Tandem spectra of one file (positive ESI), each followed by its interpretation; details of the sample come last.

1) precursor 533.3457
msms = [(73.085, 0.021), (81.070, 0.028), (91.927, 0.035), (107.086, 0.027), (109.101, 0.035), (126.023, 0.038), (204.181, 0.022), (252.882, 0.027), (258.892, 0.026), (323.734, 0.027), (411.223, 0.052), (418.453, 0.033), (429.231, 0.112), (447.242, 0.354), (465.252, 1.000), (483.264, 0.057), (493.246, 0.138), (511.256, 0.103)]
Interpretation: Unassigned. Eluted at 248 s.

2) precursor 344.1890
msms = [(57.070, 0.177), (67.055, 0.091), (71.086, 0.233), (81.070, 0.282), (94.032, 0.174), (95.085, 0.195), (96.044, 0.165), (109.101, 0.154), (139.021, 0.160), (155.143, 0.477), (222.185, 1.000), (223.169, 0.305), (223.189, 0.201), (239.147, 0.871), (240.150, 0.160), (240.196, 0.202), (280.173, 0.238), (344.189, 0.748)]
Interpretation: Ion C17H30NO4S+, likely [M+H]+ of C17H29NO4S; structure open. Likely class: Carboxylic acids and derivatives. (p = 0.77). Eluted at 251 s.
Fragment ions: 344.189 C17H30NO4S+ precursor; 280.173 C16H26NOS+ (CH2O2 + H2O lost); 240.196 C14H26NO2+; 239.147 C14H23OS+; 223.169 C14H23O2+; 222.185 C14H24NO+; 155.143 C10H19O+; 139.021 C7H7OS+; 109.101 C8H13+; 96.044 C5H6NO+; 95.085 C7H11+; 94.032 C2H8NOS+; 81.070 C6H9+; 71.086 C5H11+; 67.055 C5H7+; 57.070 C4H9+

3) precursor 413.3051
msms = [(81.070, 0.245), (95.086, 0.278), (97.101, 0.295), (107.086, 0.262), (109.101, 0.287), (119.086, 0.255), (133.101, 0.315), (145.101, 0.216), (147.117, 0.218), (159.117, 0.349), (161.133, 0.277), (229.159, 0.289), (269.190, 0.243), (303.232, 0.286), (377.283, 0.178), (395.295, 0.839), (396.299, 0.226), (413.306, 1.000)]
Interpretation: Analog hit: Elemonic acid | CC(C)=CCCC(C(=O)O)C1CCC2(C)C3=C(CCC12C)C1(C)CCC(=O)C(C)(C)C1CC3 | [M+H]+ | delta -42.0470 | -C3H6. Likely C27H40O3, observed as [M+H]+. The link is tentative. Eluted at 257 s.
Fragment ions: 413.306 C27H41O3+ precursor; 395.295 C27H39O2+ (H2O lost); 377.283 C27H37O+ (2 H2O lost); 269.190 C19H25O+; 229.159 C16H21O+; 161.133 C12H17+; 159.117 C12H15+; 147.117 C11H15+; 145.101 C11H13+; 133.101 C10H13+; 119.086 C9H11+; 109.101 C8H13+; 107.086 C8H11+; 95.086 C7H11+; 81.070 C6H9+

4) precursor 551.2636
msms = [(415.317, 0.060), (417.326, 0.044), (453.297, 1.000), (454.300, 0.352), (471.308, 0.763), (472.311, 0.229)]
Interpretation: Ion C27H44NaO8S+, likely [M+Na]+ of C27H44O8S; structure open. Likely class: Steroids and steroid derivatives. (p = 0.92). Eluted at 260 s.
Fragment ions: 471.308 C27H44NaO5+ (SO3 lost); 453.297 C27H42NaO4+ (H2O4S lost); 415.317 C25H44NaO3+

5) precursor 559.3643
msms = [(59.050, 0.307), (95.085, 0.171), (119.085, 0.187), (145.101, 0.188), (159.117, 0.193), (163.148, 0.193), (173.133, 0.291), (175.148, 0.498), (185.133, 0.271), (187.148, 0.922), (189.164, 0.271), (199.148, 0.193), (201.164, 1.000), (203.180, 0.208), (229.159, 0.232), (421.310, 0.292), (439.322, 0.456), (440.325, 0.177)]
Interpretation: Level 3: related to the [M+H]+ ion of ilexgeninA, CC1CCC2(C(=O)O)CCC3(C)C(=CCC4C5(C)CCC(O)C(C)(C(=O)O)C5CCC43C)C2C1(C)O, with +C3H4O (+56.0262 Da). So [M+H]+ of C33H50O7. The scaffold is a hypothesis. Eluted at 264 s.
Fragment ions: 439.322 C29H43O3+; 421.310 C29H41O2+; 229.159 C16H21O+; 201.164 C15H21+; 199.148 C15H19+; 189.164 C14H21+; 187.148 C14H19+; 185.133 C14H17+; 175.148 C13H19+; 173.133 C13H17+; 163.148 C12H19+; 159.117 C12H15+; 145.101 C11H13+; 119.085 C9H11+; 95.085 C7H11+

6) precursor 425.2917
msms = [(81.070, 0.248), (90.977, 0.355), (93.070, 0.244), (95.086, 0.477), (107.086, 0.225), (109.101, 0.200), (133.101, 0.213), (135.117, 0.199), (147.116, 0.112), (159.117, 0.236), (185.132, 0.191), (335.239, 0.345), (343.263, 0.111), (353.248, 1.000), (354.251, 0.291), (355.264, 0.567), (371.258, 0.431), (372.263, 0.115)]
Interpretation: Ion C24H41O6+, likely [M+H]+ of C24H40O6; structure open. Likely class: Steroids and steroid derivatives. (p = 0.94). Eluted at 265 s.
Structure candidates for C24H40O6 [M+H]+, most likely first: CC(CCC(=O)O)C1CCC2C3C(O)C(O)C4CC(O)CCC4(C)C3CC(O)C12C 0.25; CC(CCC(=O)O)C1CCC2C3C(O)C(O)C4CC(O)C(O)CC4(C)C3CCC12C 0.07; CC(CCC(=O)O)C1(O)CCC2C3C(O)CC4(O)CC(O)CCC4(C)C3CCC21C 0.05; CC(CC(O)C(=O)O)C1CCC2C3C(O)C(O)C4CC(O)CCC4(C)C3CCC12C (in silico) 0.04; not listed 0.59
Fragment ions: 371.258 C24H35O3+ (3 H2O lost); 353.248 C24H33O2+ (H8O4 lost); 343.263 C23H35O2+ (CH6O4 lost); 335.239 C24H31O+ (H10O5 lost); 185.132 C14H17+; 159.117 C12H15+; 147.116 C11H15+; 135.117 C10H15+; 133.101 C10H13+; 109.101 C8H13+; 107.086 C8H11+; 95.086 C7H11+; 93.070 C7H9+; 81.070 C6H9+

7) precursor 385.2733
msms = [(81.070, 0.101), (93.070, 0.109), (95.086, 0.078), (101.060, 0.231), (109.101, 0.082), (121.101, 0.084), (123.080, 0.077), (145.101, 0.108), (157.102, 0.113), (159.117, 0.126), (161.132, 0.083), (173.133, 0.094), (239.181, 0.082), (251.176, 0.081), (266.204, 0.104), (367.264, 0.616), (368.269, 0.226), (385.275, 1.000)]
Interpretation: The ion is C25H37O3+. Likely class: Steroids and steroid derivatives. (p = 1.00). Eluted at 265 s.
Fragment ions: 385.275 C25H37O3+ precursor; 367.264 C25H35O2+ (H2O lost); 266.204 C20H26+•; 239.181 C18H23+; 173.133 C13H17+; 161.132 C12H17+; 159.117 C12H15+; 157.102 C12H13+; 145.101 C11H13+; 123.080 C8H11O+; 121.101 C9H13+; 109.101 C8H13+; 101.060 C5H9O2+; 95.086 C7H11+; 93.070 C7H9+; 81.070 C6H9+

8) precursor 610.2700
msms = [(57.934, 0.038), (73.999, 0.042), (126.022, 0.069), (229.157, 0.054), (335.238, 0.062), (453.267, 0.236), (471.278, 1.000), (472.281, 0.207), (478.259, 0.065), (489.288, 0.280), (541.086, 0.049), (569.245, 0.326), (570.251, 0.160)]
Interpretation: No annotation. Eluted at 265 s.

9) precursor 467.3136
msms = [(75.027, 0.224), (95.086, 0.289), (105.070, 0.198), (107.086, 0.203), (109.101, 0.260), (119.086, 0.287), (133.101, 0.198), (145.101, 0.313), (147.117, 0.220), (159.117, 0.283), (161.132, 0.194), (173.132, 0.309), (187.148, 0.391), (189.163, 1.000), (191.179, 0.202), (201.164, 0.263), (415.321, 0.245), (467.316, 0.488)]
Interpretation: The ion is C30H43O4+. (p = 1.00). Eluted at 278 s.
Fragment ions: 467.316 C30H43O4+ precursor; 201.164 C15H21+; 191.179 C14H23+; 189.163 C14H21+; 187.148 C14H19+; 173.132 C13H17+; 161.132 C12H17+; 159.117 C12H15+; 147.117 C11H15+; 145.101 C11H13+; 133.101 C10H13+; 119.086 C9H11+; 109.101 C8H13+; 107.086 C8H11+; 105.070 C8H9+; 95.086 C7H11+

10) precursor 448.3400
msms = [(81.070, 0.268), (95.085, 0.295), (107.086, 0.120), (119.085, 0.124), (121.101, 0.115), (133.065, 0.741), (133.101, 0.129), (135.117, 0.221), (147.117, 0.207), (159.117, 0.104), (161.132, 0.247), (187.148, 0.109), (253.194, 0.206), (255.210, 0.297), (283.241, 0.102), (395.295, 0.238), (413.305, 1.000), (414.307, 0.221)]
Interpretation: Ion C27H46NO4+, likely [M+NH4]+ of C27H42O4; structure open. Likely class: Steroids and steroid derivatives. (p = 0.93). Eluted at 279 s.
Fragment ions: 413.305 C27H41O3+ (H2O + NH3 lost); 395.295 C27H39O2+ (2 H2O + NH3 lost); 283.241 C21H31+; 255.210 C19H27+; 187.148 C14H19+; 161.132 C12H17+; 159.117 C12H15+; 147.117 C11H15+; 135.117 C10H15+; 133.101 C10H13+; 133.065 C9H9O+; 121.101 C9H13+; 119.085 C9H11+; 107.086 C8H11+; 95.085 C7H11+; 81.070 C6H9+

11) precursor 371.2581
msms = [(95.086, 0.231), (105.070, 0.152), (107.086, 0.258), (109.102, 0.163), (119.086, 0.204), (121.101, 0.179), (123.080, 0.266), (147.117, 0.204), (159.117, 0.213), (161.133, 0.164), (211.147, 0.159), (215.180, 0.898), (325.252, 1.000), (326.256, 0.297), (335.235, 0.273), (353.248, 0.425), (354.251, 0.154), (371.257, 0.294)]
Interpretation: Level 3: related to the [M+H-2H2O]+ ion of 12-Ketolithocholic acid, CC(CCC(=O)O)C1CCC2C3CCC4CC(O)CCC4(C)C3CC(=O)C12C, with +O (+15.9949 Da). That gives C24H35O3+. The formula is firmer than the structure. Eluted at 284 s.
Fragment ions: 371.257 C24H35O3+ precursor; 353.248 C24H33O2+ (H2O lost); 335.235 C24H31O+ (2 H2O lost); 325.252 C23H33O+ (CH2O2 lost); 215.180 C16H23+; 211.147 C16H19+; 161.133 C12H17+; 159.117 C12H15+; 147.117 C11H15+; 123.080 C8H11O+; 121.101 C9H13+; 119.086 C9H11+; 109.102 C8H13+; 107.086 C8H11+; 105.070 C8H9+; 95.086 C7H11+

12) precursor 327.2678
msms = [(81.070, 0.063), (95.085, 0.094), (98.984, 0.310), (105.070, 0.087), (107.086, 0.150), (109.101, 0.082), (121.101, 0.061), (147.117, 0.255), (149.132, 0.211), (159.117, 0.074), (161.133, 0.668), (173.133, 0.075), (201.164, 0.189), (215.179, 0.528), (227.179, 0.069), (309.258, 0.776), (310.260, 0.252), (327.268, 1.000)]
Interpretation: The ion is C23H35O+. Likely class: Steroids and steroid derivatives. (p = 0.98). Eluted at 288 s.
Fragment ions: 327.268 C23H35O+ precursor; 309.258 C23H33+ (H2O lost); 227.179 C17H23+; 215.179 C16H23+; 201.164 C15H21+; 173.133 C13H17+; 161.133 C12H17+; 159.117 C12H15+; 149.132 C11H17+; 147.117 C11H15+; 121.101 C9H13+; 109.101 C8H13+; 107.086 C8H11+; 105.070 C8H9+; 95.085 C7H11+; 81.070 C6H9+

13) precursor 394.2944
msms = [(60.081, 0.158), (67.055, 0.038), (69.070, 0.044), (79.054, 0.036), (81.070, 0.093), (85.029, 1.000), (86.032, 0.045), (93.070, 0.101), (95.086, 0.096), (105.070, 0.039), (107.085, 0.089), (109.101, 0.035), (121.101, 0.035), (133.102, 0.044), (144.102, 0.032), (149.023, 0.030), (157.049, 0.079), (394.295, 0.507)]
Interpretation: The ion is C23H40NO4+. Likely class: Fatty Acyls. (p = 1.00). Eluted at 294 s.
Fragment ions: 394.295 C23H40NO4+ precursor; 157.049 C7H9O4+; 133.102 C10H13+; 107.085 C8H11+; 95.086 C7H11+; 93.070 C7H9+; 85.029 C4H5O2+; 81.070 C6H9+; 69.070 C5H9+; 60.081 C3H10N+

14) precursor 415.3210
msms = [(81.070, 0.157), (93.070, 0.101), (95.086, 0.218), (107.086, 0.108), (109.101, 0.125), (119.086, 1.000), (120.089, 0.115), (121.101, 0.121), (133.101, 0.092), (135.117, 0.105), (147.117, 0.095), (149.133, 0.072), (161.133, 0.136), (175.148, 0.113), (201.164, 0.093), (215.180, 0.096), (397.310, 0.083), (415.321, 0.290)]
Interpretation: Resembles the [M+H-H2O]+ spectrum of Obeticholic acid (CCC1C(O)C2C3CCC(C(C)CCC(=O)O)C3(C)CCC2C2(C)CCC(O)CC12, m/z 403.3207); the precursor differs by +C. Ion formula C27H43O3+. The link is tentative. Eluted at 295 s.
Fragment ions: 415.321 C27H43O3+ precursor; 215.180 C16H23+; 201.164 C15H21+; 175.148 C13H19+; 161.133 C12H17+; 149.133 C11H17+; 147.117 C11H15+; 135.117 C10H15+; 133.101 C10H13+; 121.101 C9H13+; 119.086 C9H11+; 109.101 C8H13+; 107.086 C8H11+; 95.086 C7H11+; 93.070 C7H9+; 81.070 C6H9+

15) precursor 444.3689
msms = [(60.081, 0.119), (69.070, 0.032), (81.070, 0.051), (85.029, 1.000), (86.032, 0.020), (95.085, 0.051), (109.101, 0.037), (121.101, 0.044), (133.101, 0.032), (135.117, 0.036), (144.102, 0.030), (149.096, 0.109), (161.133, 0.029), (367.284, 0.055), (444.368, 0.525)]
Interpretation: Level 3: CAR 18:0;O | C25H49NO5 | [M+H]+. Only the carbons, unsaturation and extra oxygens of the chain are known. Eluted at 296 s.
Fragment ions: 444.368 C25H50NO5+ precursor; 367.284 C22H39O4+ (C3H11NO lost); 149.096 C10H13O+; 121.101 C9H13+; 95.085 C7H11+; 85.029 C4H5O2+; 81.070 C6H9+; 60.081 C3H10N+

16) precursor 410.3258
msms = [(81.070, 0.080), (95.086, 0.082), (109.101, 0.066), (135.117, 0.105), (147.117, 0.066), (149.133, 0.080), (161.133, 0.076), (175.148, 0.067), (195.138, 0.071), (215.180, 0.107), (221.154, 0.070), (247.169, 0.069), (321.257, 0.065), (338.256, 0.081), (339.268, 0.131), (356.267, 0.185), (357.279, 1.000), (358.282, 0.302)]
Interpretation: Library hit: Deoxycholic acid; C24H40O4; [M+NH4]+; CC(CCC(=O)O)C1CCC2C3CCC4CC(O)CCC4(C)C3CC(O)C12C. Could also be ChenoDeoxyCholic acid (CC(CCC(=O)O)C1CCC2C3C(O)CC4CC(O)CCC4(C)C3CCC12C). Belongs to Steroids and steroid derivatives. Eluted at 298 s.
Fragment ions: 357.279 C24H37O2+ (2 H2O + NH3 lost); 339.268 C24H35O+ (H9NO3 lost); 321.257 C24H33+ (H11NO4 lost); 221.154 C14H21O2+; 215.180 C16H23+; 195.138 C12H19O2+; 175.148 C13H19+; 161.133 C12H17+; 149.133 C11H17+; 147.117 C11H15+; 135.117 C10H15+; 109.101 C8H13+; 95.086 C7H11+; 81.070 C6H9+

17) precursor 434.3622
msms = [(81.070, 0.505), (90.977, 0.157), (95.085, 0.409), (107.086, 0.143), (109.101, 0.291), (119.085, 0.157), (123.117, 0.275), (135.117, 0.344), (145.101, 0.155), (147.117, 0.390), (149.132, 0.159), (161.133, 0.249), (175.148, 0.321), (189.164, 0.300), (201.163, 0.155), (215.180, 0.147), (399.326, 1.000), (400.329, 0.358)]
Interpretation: The ion is C27H48NO3+. Likely class: Steroids and steroid derivatives. (p = 1.00). Eluted at 302 s.
Structure candidates for C27H44O3 [M+NH4]+, most likely first: 3-hydroxy-5-cholestenoic acid, CC(CCCC(C)C1CCC2C3CC=C4CC(O)CCC4(C)C3CCC12C)C(=O)O 0.30; not listed 0.70
Fragment ions: 399.326 C27H43O2+ (H2O + NH3 lost); 215.180 C16H23+; 201.163 C15H21+; 189.164 C14H21+; 175.148 C13H19+; 161.133 C12H17+; 149.132 C11H17+; 147.117 C11H15+; 145.101 C11H13+; 135.117 C10H15+; 123.117 C9H15+; 119.085 C9H11+; 109.101 C8H13+; 107.086 C8H11+; 95.085 C7H11+; 81.070 C6H9+

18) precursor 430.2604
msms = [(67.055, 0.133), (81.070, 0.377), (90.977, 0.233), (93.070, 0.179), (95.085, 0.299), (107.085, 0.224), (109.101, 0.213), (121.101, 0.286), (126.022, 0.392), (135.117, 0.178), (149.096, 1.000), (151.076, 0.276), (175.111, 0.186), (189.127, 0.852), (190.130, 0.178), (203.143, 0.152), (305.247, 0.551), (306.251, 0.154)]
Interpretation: Formula only (level 4): ion C22H40NO5S+; adduct uncertain. Eluted at 308 s.
Fragment ions: 305.247 C20H33O2+; 203.143 C14H19O+; 189.127 C13H17O+; 175.111 C12H15O+; 151.076 C9H11O2+; 149.096 C10H13O+; 135.117 C10H15+; 126.022 C2H8NO3S+; 121.101 C9H13+; 109.101 C8H13+; 107.085 C8H11+; 95.085 C7H11+; 93.070 C7H9+; 81.070 C6H9+; 67.055 C5H7+

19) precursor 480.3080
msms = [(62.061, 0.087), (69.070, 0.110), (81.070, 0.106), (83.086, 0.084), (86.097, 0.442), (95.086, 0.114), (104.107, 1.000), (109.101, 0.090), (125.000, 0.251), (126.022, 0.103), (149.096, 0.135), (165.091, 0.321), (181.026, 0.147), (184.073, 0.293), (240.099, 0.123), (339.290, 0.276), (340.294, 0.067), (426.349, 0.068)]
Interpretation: The ion is C23H47NO7P+. Likely class: Glycerophospholipids. (p = 1.00). Eluted at 312 s.
Fragment ions: 339.290 C21H39O3+; 240.099 C8H19NO5P+; 184.073 C5H15NO4P+; 181.026 C5H10O5P+; 165.091 C10H13O2+; 149.096 C10H13O+; 125.000 C2H6O4P+; 109.101 C8H13+; 104.107 C5H14NO+; 95.086 C7H11+; 86.097 C5H12N+; 83.086 C6H11+; 81.070 C6H9+; 69.070 C5H9+; 62.061 C2H8NO+

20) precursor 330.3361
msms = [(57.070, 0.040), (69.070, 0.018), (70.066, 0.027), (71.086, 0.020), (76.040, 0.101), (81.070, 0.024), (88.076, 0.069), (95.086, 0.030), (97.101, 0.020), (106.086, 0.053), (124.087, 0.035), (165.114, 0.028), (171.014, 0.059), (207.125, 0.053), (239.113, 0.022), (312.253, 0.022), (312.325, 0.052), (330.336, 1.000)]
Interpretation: The ion is C20H44NO2+. (p = 0.96). Eluted at 314 s.
Structure candidates for C20H40O2 [M+NH4]+, most likely first: eicosanoate, CCCCCCCCCCCCCCCCCCCC(=O)O 0.30; Methyl nonadecanoate, CCCCCCCCCCCCCCCCCCC(=O)OC 0.05; not listed 0.65
Fragment ions: 330.336 C20H44NO2+ precursor; 312.325 C20H42NO+ (H2O lost); 106.086 C4H12NO2+; 97.101 C7H13+; 95.086 C7H11+; 88.076 C4H10NO+; 81.070 C6H9+; 76.040 C2H6NO2+; 71.086 C5H11+; 70.066 C4H8N+; 69.070 C5H9+; 57.070 C4H9+

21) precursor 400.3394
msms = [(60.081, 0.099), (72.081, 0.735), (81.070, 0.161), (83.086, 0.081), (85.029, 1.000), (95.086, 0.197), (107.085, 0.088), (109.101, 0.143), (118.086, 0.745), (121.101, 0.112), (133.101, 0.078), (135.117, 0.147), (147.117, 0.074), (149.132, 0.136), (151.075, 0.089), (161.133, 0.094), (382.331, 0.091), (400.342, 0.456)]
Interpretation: The ion is C23H46NO4+. Likely class: Carboxylic acids and derivatives. (p = 1.00). Eluted at 321 s.
Fragment ions: 400.342 C23H46NO4+ precursor; 382.331 C23H44NO3+ (H2O lost); 161.133 C12H17+; 151.075 C9H11O2+; 149.132 C11H17+; 147.117 C11H15+; 135.117 C10H15+; 133.101 C10H13+; 121.101 C9H13+; 118.086 C5H12NO2+; 109.101 C8H13+; 107.085 C8H11+; 95.086 C7H11+; 85.029 C4H5O2+; 83.086 C6H11+; 81.070 C6H9+; 72.081 C4H10N+; 60.081 C3H10N+

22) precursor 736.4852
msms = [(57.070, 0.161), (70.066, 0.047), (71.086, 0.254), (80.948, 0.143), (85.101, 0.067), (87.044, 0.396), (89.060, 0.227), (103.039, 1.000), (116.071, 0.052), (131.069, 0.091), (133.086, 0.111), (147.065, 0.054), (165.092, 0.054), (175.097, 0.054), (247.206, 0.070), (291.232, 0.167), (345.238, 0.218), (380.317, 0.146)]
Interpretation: Ion C37H70NO13+, likely [M+NH4]+ of C37H66O13; structure open. Likely class: Phenol ethers. (p = 0.97). Eluted at 323 s.
Structure candidates for C37H66O13 [M+NH4]+, most likely first: CCCCCCCCCc1ccc(OCCOCCOCCOCCOCCOCCOCCOCCOCCOCCOCC(=O)O)cc1 0.45; CCC(C)CCC(CC)c1ccc(OCCOCCOCCOCCOCCOCCOCCOCCOCCOCCOCC(=O)O)cc1 0.07; not listed 0.48
Fragment ions: 380.317 C23H42NO3+; 291.232 C19H31O2+; 247.206 C17H27O+; 175.097 C8H15O4+; 165.092 C10H13O2+; 147.065 C6H11O4+; 133.086 C6H13O3+; 131.069 C6H11O3+; 103.039 C4H7O3+; 89.060 C4H9O2+; 87.044 C4H7O2+; 85.101 C6H13+; 71.086 C5H11+; 57.070 C4H9+

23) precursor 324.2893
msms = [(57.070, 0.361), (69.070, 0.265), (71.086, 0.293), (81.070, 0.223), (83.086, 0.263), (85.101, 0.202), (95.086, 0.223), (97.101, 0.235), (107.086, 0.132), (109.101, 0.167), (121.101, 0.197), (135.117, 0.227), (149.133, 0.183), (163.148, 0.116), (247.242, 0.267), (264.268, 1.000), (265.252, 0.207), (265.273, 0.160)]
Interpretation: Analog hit: FA 18:1 amide | [M+H]+ | delta +42.0106 | +C2H2O. So [M+H]+ of C20H37NO2. The formula is firmer than the structure. Eluted at 323 s.
Fragment ions: 265.252 C18H33O+ (C2H5NO lost); 247.242 C18H31+ (C2H7NO2 lost); 163.148 C12H19+; 149.133 C11H17+; 135.117 C10H15+; 121.101 C9H13+; 109.101 C8H13+; 107.086 C8H11+; 97.101 C7H13+; 95.086 C7H11+; 85.101 C6H13+; 83.086 C6H11+; 81.070 C6H9+; 71.086 C5H11+; 69.070 C5H9+; 57.070 C4H9+

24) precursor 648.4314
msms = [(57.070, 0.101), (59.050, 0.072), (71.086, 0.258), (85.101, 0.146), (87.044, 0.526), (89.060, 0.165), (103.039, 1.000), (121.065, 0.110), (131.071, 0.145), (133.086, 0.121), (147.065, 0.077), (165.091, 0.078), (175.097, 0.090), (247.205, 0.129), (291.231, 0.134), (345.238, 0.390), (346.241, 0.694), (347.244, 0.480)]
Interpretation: Ion C33H62NO11+, likely [M+NH4]+ of C33H58O11; structure open. (p = 0.99). Eluted at 323 s.
Structure candidates for C33H58O11 [M+NH4]+, most likely first: CCCCCCCCCc1ccc(OCCOCCOCCOCCOCCOCCOCCOCCOCC(=O)O)cc1 (in silico) 0.19; CCC(C)CCC(CC)c1ccc(OCCOCCOCCOCCOCCOCCOCCOCCOCC(=O)O)cc1 0.06; not listed 0.75
Fragment ions: 347.244 C18H35O6+; 291.231 C19H31O2+; 247.205 C17H27O+; 175.097 C8H15O4+; 165.091 C10H13O2+; 147.065 C6H11O4+; 133.086 C6H13O3+; 131.071 C6H11O3+; 121.065 C8H9O+; 103.039 C4H7O3+; 89.060 C4H9O2+; 87.044 C4H7O2+; 85.101 C6H13+; 71.086 C5H11+; 59.050 C3H7O+; 57.070 C4H9+

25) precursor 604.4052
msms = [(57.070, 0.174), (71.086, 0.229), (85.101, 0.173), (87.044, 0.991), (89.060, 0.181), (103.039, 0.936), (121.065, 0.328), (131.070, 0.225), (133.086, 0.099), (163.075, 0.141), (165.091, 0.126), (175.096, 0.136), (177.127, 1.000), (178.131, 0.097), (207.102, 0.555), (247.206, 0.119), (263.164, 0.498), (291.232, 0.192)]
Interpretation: Ion C31H58NO10+, likely [M+NH4]+ of C31H54O10; structure open. (p = 0.98). Eluted at 324 s.
Fragment ions: 291.232 C19H31O2+; 263.164 C16H23O3+; 247.206 C17H27O+; 207.102 C12H15O3+; 177.127 C12H17O+; 175.096 C8H15O4+; 165.091 C10H13O2+; 163.075 C10H11O2+; 133.086 C6H13O3+; 131.070 C6H11O3+; 121.065 C8H9O+; 103.039 C4H7O3+; 89.060 C4H9O2+; 87.044 C4H7O2+; 85.101 C6H13+; 71.086 C5H11+; 57.070 C4H9+

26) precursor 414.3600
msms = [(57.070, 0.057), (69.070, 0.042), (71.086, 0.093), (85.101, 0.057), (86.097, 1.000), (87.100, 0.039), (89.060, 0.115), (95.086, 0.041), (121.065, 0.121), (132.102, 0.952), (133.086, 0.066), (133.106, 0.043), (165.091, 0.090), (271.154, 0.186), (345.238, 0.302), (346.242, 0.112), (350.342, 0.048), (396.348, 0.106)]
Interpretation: The ion is C24H48NO4+. Likely class: Carboxylic acids and derivatives. (p = 1.00). Eluted at 326 s.
Fragment ions: 396.348 C24H46NO3+ (H2O lost); 350.342 C23H44NO+ (CH2O2 + H2O lost); 165.091 C10H13O2+; 132.102 C6H14NO2+; 121.065 C8H9O+; 95.086 C7H11+; 86.097 C5H12N+; 85.101 C6H13+; 71.086 C5H11+; 69.070 C5H9+; 57.070 C4H9+

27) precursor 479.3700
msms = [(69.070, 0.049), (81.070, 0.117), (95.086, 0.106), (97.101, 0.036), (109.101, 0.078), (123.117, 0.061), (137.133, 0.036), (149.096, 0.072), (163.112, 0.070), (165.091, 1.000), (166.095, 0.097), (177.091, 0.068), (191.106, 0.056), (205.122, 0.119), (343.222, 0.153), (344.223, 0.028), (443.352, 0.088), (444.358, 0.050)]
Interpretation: Ion C29H51O5+, likely [M+H]+ of C29H50O5; structure open. Likely class: Prenol lipids. (p = 0.96). Eluted at 328 s.
Structure candidates for C29H50O5 [M+H]+, most likely first: Cc1c(C)c2c(c(C)c1O)CCC(C)(CCCC(C)CCCC(C)(O)CCC(O)C(C)(C)O)O2 0.30; Cc1c(C)c2c(c(C)c1O)CCC(C)(CCCC(CO)CCCC(CO)CCCC(C)CO)O2 0.12; CCC(O)C(O)CCC(C)(O)CCCC(C)CCCC1(C)CCc2c(C)c(O)c(C)c(C)c2O1 0.06; not listed 0.52
Fragment ions: 443.352 C29H47O3+ (2 H2O lost); 205.122 C13H17O2+; 191.106 C12H15O2+; 177.091 C11H13O2+; 165.091 C10H13O2+; 163.112 C11H15O+; 149.096 C10H13O+; 123.117 C9H15+; 109.101 C8H13+; 95.086 C7H11+; 81.070 C6H9+; 69.070 C5H9+

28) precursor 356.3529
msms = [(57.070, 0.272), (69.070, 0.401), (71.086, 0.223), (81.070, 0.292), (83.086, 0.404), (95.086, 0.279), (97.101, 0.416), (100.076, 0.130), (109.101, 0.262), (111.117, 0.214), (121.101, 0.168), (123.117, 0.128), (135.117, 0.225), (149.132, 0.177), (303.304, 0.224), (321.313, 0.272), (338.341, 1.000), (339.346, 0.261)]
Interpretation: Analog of FA 22:1; mass difference +17.0265, +H3N. That gives C22H46NO2+. Suggests ammonia added, most simply the ammonium adduct of the same compound. The formula is firmer than the structure. Eluted at 338 s.
Fragment ions: 338.341 C22H44NO+ (H2O lost); 303.304 C22H39+ (2 H2O + NH3 lost); 149.132 C11H17+; 135.117 C10H15+; 123.117 C9H15+; 121.101 C9H13+; 111.117 C8H15+; 109.101 C8H13+; 97.101 C7H13+; 95.086 C7H11+; 83.086 C6H11+; 81.070 C6H9+; 71.086 C5H11+; 69.070 C5H9+; 57.070 C4H9+

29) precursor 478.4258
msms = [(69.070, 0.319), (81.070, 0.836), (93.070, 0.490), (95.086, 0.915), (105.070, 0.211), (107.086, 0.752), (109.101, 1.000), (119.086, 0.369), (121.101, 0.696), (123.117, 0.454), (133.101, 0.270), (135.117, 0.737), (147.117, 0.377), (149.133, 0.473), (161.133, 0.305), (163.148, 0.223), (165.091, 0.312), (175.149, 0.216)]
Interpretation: Ion C30H56NO3+, likely [M+NH4]+ of C30H52O3; structure open. Likely class: Prenol lipids. (p = 0.97). Eluted at 341 s.
Structure candidates for C30H52O3 [M+NH4]+, most likely first: Protopanaxadiol, CC(C)=CCCC(C)(O)C1CCC2(C)C1C(O)CC1C3(C)CCC(O)C(C)(C)C3CCC12C 0.17; Cycloartane-3,24,25-triol, CC(CCC(O)C(C)(C)O)C1CCC2(C)C3CCC4C(C)(C)C(O)CCC45CC35CCC12C 0.06; CC(=CCCC=C(C)CCC1C2(C)CCC(O2)C1(C)C)CCC=C(C)CCC(O)C(C)(C)O 0.04; Panaxadiol, CC1(C)CCCC(C)(C2CCC3(C)C2C(O)CC2C4(C)CCC(O)C(C)(C)C4CCC23C)O1 0.04; not listed 0.69
Fragment ions: 175.149 C13H19+; 165.091 C10H13O2+; 163.148 C12H19+; 161.133 C12H17+; 149.133 C11H17+; 147.117 C11H15+; 135.117 C10H15+; 133.101 C10H13+; 123.117 C9H15+; 121.101 C9H13+; 119.086 C9H11+; 109.101 C8H13+; 107.086 C8H11+; 105.070 C8H9+; 95.086 C7H11+; 93.070 C7H9+; 81.070 C6H9+; 69.070 C5H9+

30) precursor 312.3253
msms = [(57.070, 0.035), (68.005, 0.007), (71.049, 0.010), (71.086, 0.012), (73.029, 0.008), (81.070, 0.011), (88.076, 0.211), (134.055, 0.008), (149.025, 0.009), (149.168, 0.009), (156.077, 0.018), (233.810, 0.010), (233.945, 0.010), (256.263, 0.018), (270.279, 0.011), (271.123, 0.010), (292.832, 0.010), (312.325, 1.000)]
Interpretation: Ion C20H42NO+, likely [M+H]+ of C20H41NO; structure open. (p = 0.95). Eluted at 355 s.
Structure candidates for C20H41NO [M+H]+, most likely first: N-hexadecylbutanamide, CCCCCCCCCCCCCCCCNC(=O)CCC 0.35; N-hexadecyl-2-methylpropanamide, CCCCCCCCCCCCCCCCNC(=O)C(C)C 0.04; not listed 0.61
Fragment ions: 312.325 C20H42NO+ precursor; 270.279 C17H36NO+ (C3H6 lost); 256.263 C16H34NO+ (C4H8 lost); 88.076 C4H10NO+; 81.070 C6H9+; 71.086 C5H11+; 71.049 C4H7O+; 57.070 C4H9+

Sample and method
Organism or sample type: Mus musculus
Instrument: Q Exactive
Preparation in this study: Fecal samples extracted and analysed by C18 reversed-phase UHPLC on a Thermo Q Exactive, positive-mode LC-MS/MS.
Latitude and longitude as deposited: 42.06 N, 87.67 W
Material: feces
Strain: C57BL/6N
Method: C18 RP UHPLC, Q Exactive, positive mode
Time: before sleep disruption
Medium: high-fat diet
Treatment: control (no sleep disruption)
Project: ONR MouseStudy
